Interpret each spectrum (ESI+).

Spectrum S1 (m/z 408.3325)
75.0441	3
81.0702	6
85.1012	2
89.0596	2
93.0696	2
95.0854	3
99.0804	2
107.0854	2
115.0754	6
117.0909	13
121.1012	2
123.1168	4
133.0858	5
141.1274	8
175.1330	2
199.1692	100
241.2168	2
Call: C21H46NO6+; most likely C21H42O6 as [M+NH4]+. No structure assigned. Likely class: Fatty Acyls. Observed at 10.8 min.
Annotated peaks: m/z 199.1692 C12H23O2+ | m/z 141.1274 C9H17O+ | m/z 123.1168 C9H15+ | m/z 117.0909 C6H13O2+ | m/z 115.0754 C6H11O2+ | m/z 81.0702 C6H9+

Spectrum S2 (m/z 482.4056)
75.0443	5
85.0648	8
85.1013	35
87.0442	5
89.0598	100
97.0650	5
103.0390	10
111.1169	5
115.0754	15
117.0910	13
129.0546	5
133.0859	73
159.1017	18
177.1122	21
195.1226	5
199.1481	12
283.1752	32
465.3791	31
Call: C25H56NO7+; most likely C25H52O7 as [M+NH4]+. No structure assigned. Likely class: Organooxygen compounds. Observed at 10.8 min.
Annotated peaks: m/z 465.3791 C25H53O7+ loss of NH3 | m/z 283.1752 C12H27O7+ | m/z 199.1481 C15H19+ | m/z 195.1226 C8H19O5+ | m/z 159.1017 C8H15O3+ | m/z 129.0546 C6H9O3+ | m/z 117.0910 C6H13O2+ | m/z 115.0754 C6H11O2+ | m/z 111.1169 C8H15+ | m/z 103.0390 C4H7O3+ | m/z 97.0650 C6H9O+ | m/z 87.0442 C4H7O2+ | m/z 85.1013 C6H13+ | m/z 85.0648 C5H9O+ | m/z 75.0443 C3H7O2+
Possible structures for C25H52O7 [M+NH4]+ (probability): CCCCCCCCCCCCCOCCOCCOCCOCCOCCOCCO 0.30 | CC(C)CCCCCCCCCCOCCOCCOCCOCCOCCOCCO 0.09 | other 0.61

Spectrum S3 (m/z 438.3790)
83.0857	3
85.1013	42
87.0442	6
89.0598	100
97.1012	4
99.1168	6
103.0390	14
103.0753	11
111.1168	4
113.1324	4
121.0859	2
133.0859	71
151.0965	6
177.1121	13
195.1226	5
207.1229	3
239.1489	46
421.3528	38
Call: C23H52NO6+; most likely C23H48O6 as [M+NH4]+. No structure assigned. Observed at 10.9 min.
Annotated peaks: m/z 421.3528 C23H49O6+ loss of NH3 | m/z 239.1489 C10H23O6+ | m/z 195.1226 C8H19O5+ | m/z 151.0965 C6H15O4+ | m/z 111.1168 C8H15+ | m/z 103.0753 C5H11O2+ | m/z 103.0390 C4H7O3+ | m/z 99.1168 C7H15+ | m/z 87.0442 C4H7O2+ | m/z 85.1013 C6H13+
Possible structures for C23H48O6 [M+NH4]+ (probability): 2-[2-[2-[2-(2-tridecoxyethoxy)ethoxy]ethoxy]ethoxy]ethanol, CCCCCCCCCCCCCOCCOCCOCCOCCOCCO 0.30 | other 0.70

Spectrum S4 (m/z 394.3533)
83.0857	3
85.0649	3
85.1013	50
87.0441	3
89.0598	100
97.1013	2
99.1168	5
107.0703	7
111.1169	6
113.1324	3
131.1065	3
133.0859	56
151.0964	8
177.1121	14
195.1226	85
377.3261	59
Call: C21H48NO5+; most likely C21H44O5 as [M+NH4]+. No structure assigned. Likely class: Organooxygen compounds. Observed at 10.9 min.
Annotated peaks: m/z 377.3261 C21H45O5+ loss of NH3 | m/z 195.1226 C8H19O5+ | m/z 151.0964 C6H15O4+ | m/z 111.1169 C8H15+ | m/z 107.0703 C4H11O3+ | m/z 99.1168 C7H15+ | m/z 85.1013 C6H13+
Possible structures for C21H44O5 [M+NH4]+ (probability): 2-[2-[2-(2-tridecoxyethoxy)ethoxy]ethoxy]ethanol, CCCCCCCCCCCCCOCCOCCOCCOCCO 0.39 | 2-[2-[2-[2-(11-methyldodecoxy)ethoxy]ethoxy]ethoxy]ethanol, CC(C)CCCCCCCCCCOCCOCCOCCOCCO 0.11 | CCCCCCCCCC(C)CCOCCOCCOCCOCCO (in silico) 0.03 | other 0.47

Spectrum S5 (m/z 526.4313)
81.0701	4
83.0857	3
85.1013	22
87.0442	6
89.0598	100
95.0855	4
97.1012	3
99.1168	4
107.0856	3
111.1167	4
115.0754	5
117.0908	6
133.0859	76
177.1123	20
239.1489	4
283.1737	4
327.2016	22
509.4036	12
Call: C27H60NO8+; most likely C27H56O8 as [M+NH4]+. No structure assigned. Likely class: Organooxygen compounds. Observed at 11.0 min.
Annotated peaks: m/z 509.4036 C27H57O8+ loss of NH3 | m/z 327.2016 C14H31O8+ | m/z 117.0908 C6H13O2+ | m/z 115.0754 C6H11O2+ | m/z 95.0855 C7H11+ | m/z 87.0442 C4H7O2+ | m/z 85.1013 C6H13+
Possible structures for C27H56O8 [M+NH4]+ (probability): CCCCCCCCCCCCCOCCOCCOCCOCCOCCOCCOCCO 0.19 | CCCCCCCCCCCC(C)OCCOCCOCCOCCOCCOCCOCCO (in silico) 0.10 | other 0.71

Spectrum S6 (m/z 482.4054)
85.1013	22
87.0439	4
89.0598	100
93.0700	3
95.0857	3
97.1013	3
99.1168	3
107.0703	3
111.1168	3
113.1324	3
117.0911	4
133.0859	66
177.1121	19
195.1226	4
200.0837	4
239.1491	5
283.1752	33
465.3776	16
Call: C25H56NO7+; most likely C25H52O7 as [M+NH4]+. No structure assigned. Likely class: Organooxygen compounds. Observed at 11.0 min.
Annotated peaks: m/z 465.3776 C25H53O7+ loss of NH3 | m/z 283.1752 C12H27O7+ | m/z 239.1491 C10H23O6+ | m/z 85.1013 C6H13+
Possible structures for C25H52O7 [M+NH4]+ (probability): CCCCCCCCCCCCCOCCOCCOCCOCCOCCOCCO 0.30 | CC(C)CCCCCCCCCCOCCOCCOCCOCCOCCOCCO 0.09 | other 0.61

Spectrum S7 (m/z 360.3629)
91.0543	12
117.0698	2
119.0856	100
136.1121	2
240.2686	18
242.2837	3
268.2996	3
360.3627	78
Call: Ion formula C25H46N+; adduct and structure open. Likely class: Benzene and substituted derivatives. Observed at 11.0 min.
Annotated peaks: m/z 360.3627 C25H46N+ precursor | m/z 240.2686 C16H34N+ | m/z 119.0856 C9H11+ | m/z 91.0543 C7H7+

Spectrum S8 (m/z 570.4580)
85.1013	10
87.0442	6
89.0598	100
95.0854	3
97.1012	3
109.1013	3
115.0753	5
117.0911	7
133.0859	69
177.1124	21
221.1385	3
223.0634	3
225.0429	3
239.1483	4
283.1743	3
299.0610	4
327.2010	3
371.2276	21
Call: C29H64NO9+; most likely C29H60O9 as [M+NH4]+. No structure assigned. Likely class: Organooxygen compounds. Observed at 11.0 min.
Annotated peaks: m/z 371.2276 C16H35O9+ | m/z 177.1124 C8H17O4+ | m/z 133.0859 C6H13O3+ | m/z 117.0911 C6H13O2+ | m/z 115.0753 C6H11O2+ | m/z 89.0598 C4H9O2+ | m/z 87.0442 C4H7O2+ | m/z 85.1013 C6H13+
Possible structures for C29H60O9 [M+NH4]+ (probability): CCCCCCCCCCCC(C)OCCOCCOCCOCCOCCOCCOCCOCCO 0.26 | CCCCCCCCCCCCCOCCOCCOCCOCCOCCOCCOCCOCCO 0.14 | CCCCCCCCCCC(CC)OCCOCCOCCOCCOCCOCCOCCOCCO (in silico) 0.04 | CCCCCCC(CCCCCC)OCCOCCOCCOCCOCCOCCOCCOCCO (in silico) 0.03 | other 0.53

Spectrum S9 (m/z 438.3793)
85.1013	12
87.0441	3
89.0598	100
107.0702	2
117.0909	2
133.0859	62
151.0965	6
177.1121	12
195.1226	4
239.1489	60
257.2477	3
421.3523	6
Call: C23H52NO6+; most likely C23H48O6 as [M+NH4]+. No structure assigned. Likely class: Organooxygen compounds. Observed at 11.1 min.
Annotated peaks: m/z 421.3523 C23H49O6+ loss of NH3 | m/z 239.1489 C10H23O6+ | m/z 195.1226 C8H19O5+ | m/z 151.0965 C6H15O4+ | m/z 85.1013 C6H13+
Possible structures for C23H48O6 [M+NH4]+ (probability): 2-[2-[2-[2-(2-tridecoxyethoxy)ethoxy]ethoxy]ethoxy]ethanol, CCCCCCCCCCCCCOCCOCCOCCOCCOCCO 0.30 | other 0.70

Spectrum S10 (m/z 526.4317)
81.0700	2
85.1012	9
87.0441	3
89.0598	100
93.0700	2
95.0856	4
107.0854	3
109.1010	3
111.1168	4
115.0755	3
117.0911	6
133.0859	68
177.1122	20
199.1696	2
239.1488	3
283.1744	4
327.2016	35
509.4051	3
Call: C27H60NO8+; most likely C27H56O8 as [M+NH4]+. No structure assigned. Likely class: Organooxygen compounds. Observed at 11.1 min.
Annotated peaks: m/z 327.2016 C14H31O8+ | m/z 117.0911 C6H13O2+ | m/z 111.1168 C8H15+ | m/z 85.1012 C6H13+
Possible structures for C27H56O8 [M+NH4]+ (probability): CCCCCCCCCCCCCOCCOCCOCCOCCOCCOCCOCCO 0.19 | CCCCCCCCCCCC(C)OCCOCCOCCOCCOCCOCCOCCO (in silico) 0.10 | other 0.71

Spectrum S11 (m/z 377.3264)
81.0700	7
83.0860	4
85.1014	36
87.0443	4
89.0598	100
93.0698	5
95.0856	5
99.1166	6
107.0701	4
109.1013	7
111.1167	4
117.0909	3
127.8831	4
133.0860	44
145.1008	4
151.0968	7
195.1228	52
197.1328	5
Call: C21H45O5+; most likely C21H44O5 as [M+H]+. No structure assigned. Likely class: Organooxygen compounds. Observed at 11.1 min.
Annotated peaks: m/z 195.1228 C8H19O5+ | m/z 151.0968 C6H15O4+ | m/z 145.1008 C11H13+ | m/z 111.1167 C8H15+ | m/z 109.1013 C8H13+ | m/z 99.1166 C7H15+ | m/z 95.0856 C7H11+ | m/z 93.0698 C7H9+ | m/z 87.0443 C4H7O2+ | m/z 85.1014 C6H13+ | m/z 83.0860 C6H11+ | m/z 81.0700 C6H9+
Possible structures for C21H44O5 [M+H]+ (probability): 2-[2-[2-(2-tridecoxyethoxy)ethoxy]ethoxy]ethanol, CCCCCCCCCCCCCOCCOCCOCCOCCO 0.43 | 2-[2-[2-[2-(11-methyldodecoxy)ethoxy]ethoxy]ethoxy]ethanol, CC(C)CCCCCCCCCCOCCOCCOCCOCCO 0.05 | other 0.52

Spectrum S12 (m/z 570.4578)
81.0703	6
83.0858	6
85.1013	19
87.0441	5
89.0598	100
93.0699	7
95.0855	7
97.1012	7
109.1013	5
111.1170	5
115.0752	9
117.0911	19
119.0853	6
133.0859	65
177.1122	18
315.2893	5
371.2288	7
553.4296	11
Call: C29H64NO9+; most likely C29H60O9 as [M+NH4]+. No structure assigned. Likely class: Organooxygen compounds. Observed at 11.1 min.
Annotated peaks: m/z 553.4296 C29H61O9+ loss of NH3 | m/z 177.1122 C8H17O4+ | m/z 133.0859 C6H13O3+ | m/z 119.0853 C9H11+ | m/z 117.0911 C6H13O2+ | m/z 115.0752 C6H11O2+ | m/z 111.1170 C8H15+ | m/z 109.1013 C8H13+ | m/z 97.1012 C7H13+ | m/z 95.0855 C7H11+ | m/z 93.0699 C7H9+ | m/z 89.0598 C4H9O2+ | m/z 87.0441 C4H7O2+ | m/z 85.1013 C6H13+ | m/z 83.0858 C6H11+ | m/z 81.0703 C6H9+
Possible structures for C29H60O9 [M+NH4]+ (probability): CCCCCCCCCCCCCOCCOCCOCCOCCOCCOCCOCCOCCO 0.30 | CC(C)CCCCCCCCCCOCCOCCOCCOCCOCCOCCOCCOCCO 0.07 | other 0.63

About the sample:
Source given for the study: environmental samples
Acquired on: Q Exactive
Preparation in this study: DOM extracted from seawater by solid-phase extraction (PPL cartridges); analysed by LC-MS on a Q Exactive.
Sample: extract: solid-phase extraction (PPL); setting: coral reef; method: Q Exactive LC-MS; material: coral reef seawater dissolved organic matter
Study: DOM - Curacao Coral Reef
MassIVE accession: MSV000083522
